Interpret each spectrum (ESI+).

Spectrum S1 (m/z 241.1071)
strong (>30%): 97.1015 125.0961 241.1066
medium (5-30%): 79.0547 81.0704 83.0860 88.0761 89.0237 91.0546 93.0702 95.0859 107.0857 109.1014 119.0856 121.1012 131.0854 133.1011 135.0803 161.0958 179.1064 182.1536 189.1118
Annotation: Formula only (level 4): C12H16O5, [M+H]+. Elutes at 163 s.
Annotated peaks: 241.1066 C12H17O5+ (precursor); 179.1064 C11H15O2+ (loss of CH2O3); 161.0958 C11H13O+ (loss of CH4O4); 135.0803 C9H11O+; 131.0854 C10H11+; 119.0856 C9H11+; 109.1014 C8H13+; 107.0857 C8H11+; 97.1015 C7H13+; 95.0859 C7H11+; 93.0702 C7H9+; 91.0546 C7H7+; 89.0237 C3H5O3+; 83.0860 C6H11+; 81.0704 C6H9+; 79.0547 C6H7+

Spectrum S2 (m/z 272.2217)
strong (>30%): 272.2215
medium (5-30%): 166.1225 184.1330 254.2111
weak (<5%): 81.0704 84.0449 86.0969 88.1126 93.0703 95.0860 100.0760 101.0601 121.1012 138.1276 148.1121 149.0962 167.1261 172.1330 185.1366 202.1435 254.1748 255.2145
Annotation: Composition C15H30NO3+; not identified further. Elutes at 164 s.
Annotated peaks: 272.2215 C15H30NO3+ (precursor); 254.2111 C15H28NO2+ (loss of H2O); 202.1435 C10H20NO3+ (loss of C5H10); 184.1330 C10H18NO2+ (loss of C5H12O); 172.1330 C9H18NO2+; 148.1121 C10H14N+; 138.1276 C9H16N+; 101.0601 C5H9O2+; 100.0760 C5H10NO+; 95.0860 C7H11+; 93.0703 C7H9+; 88.1126 C5H14N+; 86.0969 C5H12N+; 81.0704 C6H9+

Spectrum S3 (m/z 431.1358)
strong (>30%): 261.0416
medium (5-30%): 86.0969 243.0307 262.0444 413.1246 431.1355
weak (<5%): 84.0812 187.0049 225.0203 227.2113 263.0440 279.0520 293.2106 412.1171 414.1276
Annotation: Not annotated. Elutes at 165 s.

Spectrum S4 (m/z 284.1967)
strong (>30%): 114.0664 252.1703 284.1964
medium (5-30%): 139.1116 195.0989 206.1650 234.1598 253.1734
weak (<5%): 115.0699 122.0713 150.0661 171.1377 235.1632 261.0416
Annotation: C14H26N3O3+; most likely C14H25N3O3 as [M+H]+. No structure assigned. Elutes at 165 s.
Annotated peaks: 284.1964 C14H26N3O3+ (precursor); 252.1703 C13H22N3O2+ (loss of CH4O); 234.1598 C13H20N3O+ (loss of CH6O2); 206.1650 C12H20N3+ (loss of C2H6O3); 139.1116 C9H15O+; 114.0664 C4H8N3O+

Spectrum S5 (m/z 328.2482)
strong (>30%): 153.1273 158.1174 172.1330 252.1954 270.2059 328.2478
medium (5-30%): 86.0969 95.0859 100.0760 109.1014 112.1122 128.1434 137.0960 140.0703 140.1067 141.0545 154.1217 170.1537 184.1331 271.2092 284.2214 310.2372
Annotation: Composition C18H34NO4+; not identified further. Elutes at 167 s.
Annotated peaks: 328.2478 C18H34NO4+ (precursor); 310.2372 C18H32NO3+ (loss of H2O); 284.2214 C16H30NO3+ (loss of C2H4O); 270.2059 C15H28NO3+ (loss of C3H6O); 252.1954 C15H26NO2+ (loss of C3H8O2); 184.1331 C10H18NO2+; 172.1330 C9H18NO2+; 170.1537 C10H20NO+; 158.1174 C8H16NO2+; 153.1273 C10H17O+; 141.0545 C7H9O3+; 140.1067 C8H14NO+; 140.0703 C7H10NO2+; 137.0960 C9H13O+; 128.1434 C8H18N+; 112.1122 C7H14N+; 109.1014 C8H13+; 100.0760 C5H10NO+; 95.0859 C7H11+; 86.0969 C5H12N+

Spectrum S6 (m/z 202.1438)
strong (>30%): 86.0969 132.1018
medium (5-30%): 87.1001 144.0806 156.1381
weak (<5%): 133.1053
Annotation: Composition C10H20NO3+; not identified further. Likely class: Carboxylic acids and derivatives. Elutes at 167 s.
Annotated peaks: 156.1381 C9H18NO+ (loss of CH2O2); 132.1018 C6H14NO2+ (loss of C4H6O); 86.0969 C5H12N+

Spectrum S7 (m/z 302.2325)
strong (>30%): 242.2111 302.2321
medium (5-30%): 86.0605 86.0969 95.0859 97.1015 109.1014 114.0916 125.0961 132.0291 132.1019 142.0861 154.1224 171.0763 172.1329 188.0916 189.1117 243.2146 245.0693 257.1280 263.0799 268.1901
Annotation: C16H32NO4+; most likely C16H31NO4 as [M+H]+. No structure assigned. Elutes at 167 s.
Annotated peaks: 302.2321 C16H32NO4+ (precursor); 268.1901 C15H26NO3+ (loss of CH6O); 242.2111 C14H28NO2+ (loss of C2H4O2); 189.1117 C9H17O4+; 188.0916 C8H14NO4+; 172.1329 C9H18NO2+; 154.1224 C9H16NO+; 142.0861 C7H12NO2+; 132.1019 C6H14NO2+; 132.0291 C4H6NO4+; 114.0916 C6H12NO+; 109.1014 C8H13+; 97.1015 C7H13+; 95.0859 C7H11+; 86.0969 C5H12N+; 86.0605 C4H8NO+

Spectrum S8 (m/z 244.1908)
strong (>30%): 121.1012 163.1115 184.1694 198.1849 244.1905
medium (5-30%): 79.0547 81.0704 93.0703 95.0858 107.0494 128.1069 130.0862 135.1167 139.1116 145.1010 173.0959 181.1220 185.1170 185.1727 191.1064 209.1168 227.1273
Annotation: C13H26NO3+; most likely C13H25NO3 as [M+H]+. No structure assigned. Elutes at 168 s.
Annotated peaks: 244.1905 C13H26NO3+ (precursor); 198.1849 C12H24NO+ (loss of CH2O2); 185.1170 C10H17O3+ (loss of C3H9N); 184.1694 C11H22NO+ (loss of C2H4O2); 181.1220 C11H17O2+ (loss of C2H9NO); 163.1115 C11H15O+ (loss of C2H11NO2); 145.1010 C11H13+ (loss of C2H13NO3); 139.1116 C9H15O+; 135.1167 C10H15+; 130.0862 C6H12NO2+; 128.1069 C7H14NO+; 107.0494 C7H7O+; 95.0858 C7H11+; 93.0703 C7H9+; 81.0704 C6H9+; 79.0547 C6H7+

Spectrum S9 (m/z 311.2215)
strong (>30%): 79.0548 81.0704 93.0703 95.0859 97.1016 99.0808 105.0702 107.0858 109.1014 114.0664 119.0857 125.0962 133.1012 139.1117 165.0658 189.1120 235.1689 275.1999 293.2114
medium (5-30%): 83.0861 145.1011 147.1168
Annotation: Precursor ion composition C18H31O4+; no structure assigned. Elutes at 170 s.
Annotated peaks: 293.2114 C18H29O3+ (loss of H2O); 275.1999 C18H27O2+ (loss of 2 H2O); 235.1689 C15H23O2+ (loss of C3H8O2); 189.1120 C9H17O4+; 147.1168 C11H15+; 145.1011 C11H13+; 139.1117 C9H15O+; 119.0857 C9H11+; 109.1014 C8H13+; 107.0858 C8H11+; 105.0702 C8H9+; 99.0808 C6H11O+; 97.1016 C7H13+; 95.0859 C7H11+; 93.0703 C7H9+; 83.0861 C6H11+; 81.0704 C6H9+; 79.0548 C6H7+

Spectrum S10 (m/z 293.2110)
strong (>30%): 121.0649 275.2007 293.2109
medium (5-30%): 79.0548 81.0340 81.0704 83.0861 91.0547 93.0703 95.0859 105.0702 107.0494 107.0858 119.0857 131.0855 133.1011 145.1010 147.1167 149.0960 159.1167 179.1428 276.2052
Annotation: Composition C18H29O3+; not identified further. Likely class: Fatty Acyls. Elutes at 170 s.
Annotated peaks: 293.2109 C18H29O3+ (precursor); 275.2007 C18H27O2+ (loss of H2O); 179.1428 C12H19O+; 159.1167 C12H15+; 149.0960 C10H13O+; 147.1167 C11H15+; 145.1010 C11H13+; 131.0855 C10H11+; 121.0649 C8H9O+; 119.0857 C9H11+; 107.0858 C8H11+; 107.0494 C7H7O+; 105.0702 C8H9+; 95.0859 C7H11+; 93.0703 C7H9+; 91.0547 C7H7+; 83.0861 C6H11+; 81.0704 C6H9+; 81.0340 C5H5O+; 79.0548 C6H7+

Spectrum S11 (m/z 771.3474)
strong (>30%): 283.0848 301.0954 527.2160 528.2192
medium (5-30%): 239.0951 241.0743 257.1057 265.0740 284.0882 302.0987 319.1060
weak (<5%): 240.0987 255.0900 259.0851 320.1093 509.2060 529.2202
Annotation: No confident match or formula. Elutes at 170 s.

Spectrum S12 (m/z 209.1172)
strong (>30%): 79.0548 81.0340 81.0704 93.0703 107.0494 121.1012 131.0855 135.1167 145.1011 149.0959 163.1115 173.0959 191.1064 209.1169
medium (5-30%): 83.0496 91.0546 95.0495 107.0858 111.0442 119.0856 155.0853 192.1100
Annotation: Level 3: related to the [M+H]+ ion of 12-hydroxyjasmonic acid, O=C(O)CC1CCC(=O)C1CC=CCCO, with -H2O (-18.0106 Da). 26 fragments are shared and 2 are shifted. Ion formula C12H17O3+. The link is tentative. Elutes at 173 s.
Annotated peaks: 209.1169 C12H17O3+ (precursor); 191.1064 C12H15O2+ (loss of H2O); 173.0959 C12H13O+ (loss of 2 H2O); 163.1115 C11H15O+ (loss of CH2O2); 155.0853 C12H11+ (loss of 3 H2O); 149.0959 C10H13O+ (loss of C2H4O2); 145.1011 C11H13+ (loss of CH2O2 + H2O); 135.1167 C10H15+ (loss of C2H2O3); 131.0855 C10H11+ (loss of C2H6O3); 119.0856 C9H11+ (loss of C3H6O3); 111.0442 C6H7O2+ (loss of C6H10O); 107.0858 C8H11+; 107.0494 C7H7O+; 95.0495 C6H7O+; 93.0703 C7H9+; 91.0546 C7H7+; 83.0496 C5H7O+; 81.0704 C6H9+; 79.0548 C6H7+

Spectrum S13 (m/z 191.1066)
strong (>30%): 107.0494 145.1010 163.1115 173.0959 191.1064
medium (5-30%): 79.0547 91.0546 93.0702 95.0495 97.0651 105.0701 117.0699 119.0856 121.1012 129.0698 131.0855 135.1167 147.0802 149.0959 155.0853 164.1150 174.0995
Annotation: Composition C12H15O2+; not identified further. Elutes at 173 s.
Annotated peaks: 191.1064 C12H15O2+ (precursor); 173.0959 C12H13O+ (loss of H2O); 163.1115 C11H15O+ (loss of CO); 155.0853 C12H11+ (loss of 2 H2O); 149.0959 C10H13O+ (loss of C2H2O); 147.0802 C10H11O+ (loss of C2H4O); 145.1010 C11H13+ (loss of CH2O2); 135.1167 C10H15+ (loss of C2O2); 131.0855 C10H11+ (loss of C2H4O2); 129.0698 C10H9+ (loss of C2H6O2); 119.0856 C9H11+ (loss of C3H4O2); 117.0699 C9H9+ (loss of C3H6O2); 107.0494 C7H7O+ (loss of C5H8O); 105.0701 C8H9+ (loss of C4H6O2); 97.0651 C6H9O+ (loss of C6H6O); 95.0495 C6H7O+ (loss of C6H8O); 93.0702 C7H9+ (loss of C5H6O2); 91.0546 C7H7+; 79.0547 C6H7+

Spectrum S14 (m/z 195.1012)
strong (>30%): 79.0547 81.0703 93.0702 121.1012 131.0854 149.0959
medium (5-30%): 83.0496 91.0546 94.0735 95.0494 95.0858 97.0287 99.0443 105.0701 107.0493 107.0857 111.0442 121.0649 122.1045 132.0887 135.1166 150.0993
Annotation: Composition C11H15O3+; not identified further. Elutes at 173 s.
Annotated peaks: 149.0959 C10H13O+ (loss of CH2O2); 131.0854 C10H11+ (loss of CH2O2 + H2O); 121.0649 C8H9O+ (loss of C3H6O2); 111.0442 C6H7O2+ (loss of C5H8O); 107.0857 C8H11+ (loss of C3H4O3); 107.0493 C7H7O+ (loss of C4H8O2); 105.0701 C8H9+ (loss of C3H6O3); 99.0443 C5H7O2+ (loss of C6H8O); 97.0287 C5H5O2+ (loss of C6H10O); 95.0858 C7H11+; 95.0494 C6H7O+; 93.0702 C7H9+; 91.0546 C7H7+; 83.0496 C5H7O+; 81.0703 C6H9+; 79.0547 C6H7+

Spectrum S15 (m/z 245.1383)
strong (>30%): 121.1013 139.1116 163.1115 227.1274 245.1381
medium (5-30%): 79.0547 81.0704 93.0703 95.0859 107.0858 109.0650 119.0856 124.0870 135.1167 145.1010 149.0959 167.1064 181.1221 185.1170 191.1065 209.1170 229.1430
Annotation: Composition C12H21O5+; not identified further. Elutes at 174 s.
Annotated peaks: 245.1381 C12H21O5+ (precursor); 227.1274 C12H19O4+ (loss of H2O); 209.1170 C12H17O3+ (loss of 2 H2O); 191.1065 C12H15O2+ (loss of 3 H2O); 185.1170 C10H17O3+ (loss of C2H4O2); 181.1221 C11H17O2+ (loss of CH2O2 + H2O); 167.1064 C10H15O2+ (loss of C2H6O3); 163.1115 C11H15O+ (loss of CH6O4); 149.0959 C10H13O+ (loss of C2H8O4); 145.1010 C11H13+; 139.1116 C9H15O+; 135.1167 C10H15+; 119.0856 C9H11+; 109.0650 C7H9O+; 107.0858 C8H11+; 95.0859 C7H11+; 93.0703 C7H9+; 81.0704 C6H9+; 79.0547 C6H7+

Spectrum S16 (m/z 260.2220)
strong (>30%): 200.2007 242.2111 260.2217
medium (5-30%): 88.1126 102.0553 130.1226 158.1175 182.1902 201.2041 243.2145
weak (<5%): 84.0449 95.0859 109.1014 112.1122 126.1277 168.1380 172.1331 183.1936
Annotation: C14H30NO3+; most likely C14H29NO3 as [M+H]+. No structure assigned. Elutes at 176 s.
Annotated peaks: 260.2217 C14H30NO3+ (precursor); 242.2111 C14H28NO2+ (loss of H2O); 200.2007 C12H26NO+ (loss of C2H4O2); 182.1902 C12H24N+ (loss of C2H6O3); 172.1331 C9H18NO2+ (loss of C5H12O); 158.1175 C8H16NO2+; 130.1226 C7H16NO+; 126.1277 C8H16N+; 112.1122 C7H14N+; 102.0553 C4H8NO2+; 95.0859 C7H11+; 88.1126 C5H14N+

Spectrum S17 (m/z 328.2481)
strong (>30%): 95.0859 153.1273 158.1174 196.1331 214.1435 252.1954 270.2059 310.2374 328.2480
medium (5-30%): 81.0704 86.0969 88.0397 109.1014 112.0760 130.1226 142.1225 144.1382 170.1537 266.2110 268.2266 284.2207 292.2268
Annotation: Composition C18H34NO4+; not identified further. Elutes at 177 s.
Annotated peaks: 328.2480 C18H34NO4+ (precursor); 310.2374 C18H32NO3+ (loss of H2O); 292.2268 C18H30NO2+ (loss of 2 H2O); 270.2059 C15H28NO3+ (loss of C3H6O); 268.2266 C16H30NO2+ (loss of C2H4O2); 266.2110 C16H28NO2+ (loss of C2H6O2); 252.1954 C15H26NO2+ (loss of C3H8O2); 214.1435 C11H20NO3+; 196.1331 C11H18NO2+; 170.1537 C10H20NO+; 158.1174 C8H16NO2+; 153.1273 C10H17O+; 144.1382 C8H18NO+; 142.1225 C8H16NO+; 130.1226 C7H16NO+; 112.0760 C6H10NO+; 109.1014 C8H13+; 95.0859 C7H11+; 88.0397 C3H6NO2+; 86.0969 C5H12N+; 81.0704 C6H9+

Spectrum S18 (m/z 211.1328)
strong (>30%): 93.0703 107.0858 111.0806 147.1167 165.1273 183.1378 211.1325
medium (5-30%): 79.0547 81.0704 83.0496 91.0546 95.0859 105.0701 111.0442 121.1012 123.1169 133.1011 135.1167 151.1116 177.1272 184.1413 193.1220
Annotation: Composition C12H19O3+; not identified further. Possibly formed in the source. Elutes at 178 s.
Annotated peaks: 211.1325 C12H19O3+ (precursor); 193.1220 C12H17O2+ (loss of H2O); 183.1378 C11H19O2+ (loss of CO); 165.1273 C11H17O+ (loss of CH2O2); 151.1116 C10H15O+ (loss of C2H4O2); 147.1167 C11H15+ (loss of CH2O2 + H2O); 135.1167 C10H15+ (loss of C2H4O3); 123.1169 C9H15+ (loss of C3H4O3); 111.0806 C7H11O+; 111.0442 C6H7O2+; 107.0858 C8H11+; 105.0701 C8H9+; 95.0859 C7H11+; 93.0703 C7H9+; 91.0546 C7H7+; 83.0496 C5H7O+; 81.0704 C6H9+; 79.0547 C6H7+

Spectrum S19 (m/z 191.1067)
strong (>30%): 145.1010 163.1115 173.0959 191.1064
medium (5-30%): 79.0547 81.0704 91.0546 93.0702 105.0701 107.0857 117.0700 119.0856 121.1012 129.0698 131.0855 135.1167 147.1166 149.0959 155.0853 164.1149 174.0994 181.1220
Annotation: Composition C12H15O2+; not identified further. Elutes at 179 s.
Annotated peaks: 191.1064 C12H15O2+ (precursor); 173.0959 C12H13O+ (loss of H2O); 163.1115 C11H15O+ (loss of CO); 155.0853 C12H11+ (loss of 2 H2O); 149.0959 C10H13O+ (loss of C2H2O); 147.1166 C11H15+ (loss of CO2); 145.1010 C11H13+ (loss of CH2O2); 135.1167 C10H15+ (loss of C2O2); 131.0855 C10H11+ (loss of C2H4O2); 129.0698 C10H9+ (loss of C2H6O2); 119.0856 C9H11+ (loss of C3H4O2); 117.0700 C9H9+ (loss of C3H6O2); 107.0857 C8H11+ (loss of C4H4O2); 105.0701 C8H9+ (loss of C4H6O2); 93.0702 C7H9+ (loss of C5H6O2); 91.0546 C7H7+; 81.0704 C6H9+; 79.0547 C6H7+

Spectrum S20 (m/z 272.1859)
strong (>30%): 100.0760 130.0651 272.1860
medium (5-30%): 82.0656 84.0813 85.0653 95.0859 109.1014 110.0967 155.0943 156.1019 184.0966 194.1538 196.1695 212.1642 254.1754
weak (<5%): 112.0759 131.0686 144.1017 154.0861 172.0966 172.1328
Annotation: Composition C14H26NO4+; not identified further. Elutes at 179 s.
Annotated peaks: 272.1860 C14H26NO4+ (precursor); 254.1754 C14H24NO3+ (loss of H2O); 212.1642 C12H22NO2+ (loss of C2H4O2); 196.1695 C12H22NO+ (loss of C2H4O3); 194.1538 C12H20NO+ (loss of C2H6O3); 184.0966 C9H14NO3+ (loss of C5H12O); 172.1328 C9H18NO2+; 172.0966 C8H14NO3+; 156.1019 C8H14NO2+; 154.0861 C8H12NO2+; 144.1017 C7H14NO2+; 130.0651 C9H8N+; 112.0759 C6H10NO+; 110.0967 C7H12N+; 109.1014 C8H13+; 100.0760 C5H10NO+; 95.0859 C7H11+; 85.0653 C5H9O+; 84.0813 C5H10N+; 82.0656 C5H8N+

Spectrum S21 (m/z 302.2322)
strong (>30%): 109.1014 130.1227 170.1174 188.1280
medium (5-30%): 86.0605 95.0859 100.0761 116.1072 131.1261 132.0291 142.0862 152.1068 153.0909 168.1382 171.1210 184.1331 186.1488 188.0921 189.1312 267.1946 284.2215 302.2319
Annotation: C16H32NO4+; most likely C16H31NO4 as [M+H]+. No structure assigned. Elutes at 179 s.
Annotated peaks: 302.2319 C16H32NO4+ (precursor); 284.2215 C16H30NO3+ (loss of H2O); 188.1280 C9H18NO3+; 188.0921 C8H14NO4+; 186.1488 C10H20NO2+; 184.1331 C10H18NO2+; 170.1174 C9H16NO2+; 168.1382 C10H18NO+; 153.0909 C9H13O2+; 152.1068 C9H14NO+; 142.0862 C7H12NO2+; 132.0291 C4H6NO4+; 130.1227 C7H16NO+; 116.1072 C6H14NO+; 109.1014 C8H13+; 100.0761 C5H10NO+; 95.0859 C7H11+; 86.0605 C4H8NO+

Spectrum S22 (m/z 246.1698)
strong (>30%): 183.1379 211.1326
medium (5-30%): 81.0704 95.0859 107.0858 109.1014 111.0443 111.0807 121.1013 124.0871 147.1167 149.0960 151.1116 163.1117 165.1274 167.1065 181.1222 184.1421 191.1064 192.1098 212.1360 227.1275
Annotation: C12H24NO4+; most likely C12H20O4 as [M+NH4]+. No structure assigned. Elutes at 179 s.
Annotated peaks: 211.1326 C12H19O3+ (loss of H2O + NH3); 183.1379 C11H19O2+ (loss of CH5NO2); 181.1222 C11H17O2+ (loss of CH7NO2); 167.1065 C10H15O2+ (loss of C2H9NO2); 165.1274 C11H17O+ (loss of CH7NO3); 163.1117 C11H15O+ (loss of CH9NO3); 151.1116 C10H15O+ (loss of C2H9NO3); 149.0960 C10H13O+ (loss of C2H11NO3); 147.1167 C11H15+ (loss of CH9NO4); 111.0807 C7H11O+; 111.0443 C6H7O2+; 109.1014 C8H13+; 107.0858 C8H11+; 95.0859 C7H11+; 81.0704 C6H9+

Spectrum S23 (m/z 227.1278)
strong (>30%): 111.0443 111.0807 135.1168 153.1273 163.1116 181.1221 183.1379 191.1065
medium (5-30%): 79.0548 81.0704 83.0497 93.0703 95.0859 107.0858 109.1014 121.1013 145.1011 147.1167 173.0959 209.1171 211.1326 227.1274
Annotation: C12H19O4+; most likely C12H18O4 as [M+H]+. No structure assigned. Elutes at 180 s.
Annotated peaks: 227.1274 C12H19O4+ (precursor); 209.1171 C12H17O3+ (loss of H2O); 191.1065 C12H15O2+ (loss of 2 H2O); 183.1379 C11H19O2+ (loss of CO2); 181.1221 C11H17O2+ (loss of CH2O2); 173.0959 C12H13O+ (loss of 3 H2O); 163.1116 C11H15O+ (loss of CH2O2 + H2O); 153.1273 C10H17O+ (loss of C2H2O3); 147.1167 C11H15+ (loss of CH4O4); 145.1011 C11H13+ (loss of CH6O4); 135.1168 C10H15+ (loss of C2H4O4); 111.0807 C7H11O+; 111.0443 C6H7O2+; 109.1014 C8H13+; 107.0858 C8H11+; 95.0859 C7H11+; 93.0703 C7H9+; 83.0497 C5H7O+; 81.0704 C6H9+; 79.0548 C6H7+

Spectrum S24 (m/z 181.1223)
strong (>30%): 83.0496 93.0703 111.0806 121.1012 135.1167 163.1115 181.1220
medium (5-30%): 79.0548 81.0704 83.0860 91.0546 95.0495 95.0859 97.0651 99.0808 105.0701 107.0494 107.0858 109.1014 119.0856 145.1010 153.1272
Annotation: Composition C11H17O2+; not identified further. Co-elutes with S22, which gives this ion as a fragment: possibly formed in the source. Elutes at 180 s.
Annotated peaks: 181.1220 C11H17O2+ (precursor); 163.1115 C11H15O+ (loss of H2O); 153.1272 C10H17O+ (loss of CO); 145.1010 C11H13+ (loss of 2 H2O); 135.1167 C10H15+ (loss of CH2O2); 119.0856 C9H11+ (loss of C2H6O2); 111.0806 C7H11O+ (loss of C4H6O); 109.1014 C8H13+ (loss of C3H4O2); 107.0858 C8H11+ (loss of C3H6O2); 107.0494 C7H7O+ (loss of C4H10O); 105.0701 C8H9+ (loss of C3H8O2); 99.0808 C6H11O+ (loss of C5H6O); 97.0651 C6H9O+ (loss of C5H8O); 95.0859 C7H11+ (loss of C4H6O2); 95.0495 C6H7O+ (loss of C5H10O); 93.0703 C7H9+ (loss of C4H8O2); 91.0546 C7H7+ (loss of C4H10O2); 83.0860 C6H11+ (loss of C5H6O2); 83.0496 C5H7O+ (loss of C6H10O); 81.0704 C6H9+; 79.0548 C6H7+

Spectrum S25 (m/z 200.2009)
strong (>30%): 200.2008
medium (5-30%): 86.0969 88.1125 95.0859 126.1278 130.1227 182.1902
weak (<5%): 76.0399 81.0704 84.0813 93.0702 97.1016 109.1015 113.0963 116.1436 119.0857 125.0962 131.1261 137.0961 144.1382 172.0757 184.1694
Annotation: C12H26NO+; most likely C12H25NO as [M+H]+. No structure assigned. Elutes at 181 s.
Annotated peaks: 200.2008 C12H26NO+ (precursor); 184.1694 C11H22NO+ (loss of CH4); 182.1902 C12H24N+ (loss of H2O); 144.1382 C8H18NO+ (loss of C4H8); 130.1227 C7H16NO+ (loss of C5H10); 126.1278 C8H16N+ (loss of C4H10O); 116.1436 C7H18N+ (loss of C5H8O); 113.0963 C7H13O+ (loss of C5H13N); 109.1015 C8H13+ (loss of C4H13NO); 97.1016 C7H13+; 95.0859 C7H11+; 93.0702 C7H9+; 88.1125 C5H14N+; 86.0969 C5H12N+; 84.0813 C5H10N+; 81.0704 C6H9+
Chance of each structure for C12H25NO [M+H]+: amylamine-C7:0, CCCCCCC(=O)NCCCCC, p=25%; something else, p=75%

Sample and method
Study organism: Homo sapiens
MS platform: Q Exactive
Preparation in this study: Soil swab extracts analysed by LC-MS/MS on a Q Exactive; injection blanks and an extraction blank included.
Run details: material: soil beneath corpse left hip; treatment: corpse decomposition; time: 14 days since placement; setting: pine forest; health: post rupture
Title: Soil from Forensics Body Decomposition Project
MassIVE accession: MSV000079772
